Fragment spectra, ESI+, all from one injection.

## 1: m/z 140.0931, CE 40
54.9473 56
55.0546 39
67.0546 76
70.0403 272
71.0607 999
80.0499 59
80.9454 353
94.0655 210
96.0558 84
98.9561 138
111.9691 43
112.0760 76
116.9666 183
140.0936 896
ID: Likely formula C5H9N5 ([M+H]+, ion C5H10N5+). tR 0.6 min.

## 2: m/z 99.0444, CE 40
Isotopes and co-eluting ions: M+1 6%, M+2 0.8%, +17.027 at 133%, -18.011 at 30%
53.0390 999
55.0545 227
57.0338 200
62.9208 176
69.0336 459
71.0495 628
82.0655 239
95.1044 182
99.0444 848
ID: Composition C5H7O2+; not identified further. tR 0.6 min.

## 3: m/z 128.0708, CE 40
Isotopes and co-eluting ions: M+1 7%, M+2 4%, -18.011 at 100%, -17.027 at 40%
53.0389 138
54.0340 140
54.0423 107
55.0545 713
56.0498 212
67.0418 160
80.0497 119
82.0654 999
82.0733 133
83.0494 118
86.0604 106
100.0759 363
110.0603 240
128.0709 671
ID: Composition C6H10NO2+; not identified further. tR 0.5 min.

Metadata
Species: Homo sapiens
Instrument: Thermo Fusion Tribrid Orbitrap
This injection: extract: 80% methanol with 0.1% formic acid; material: feces; treatment: defined diet; chromatography: Reversed phase; BEH C18 column (2.1 × 100 mm, 1.7 µm particle size; )
Dataset: Global profiling for human feces
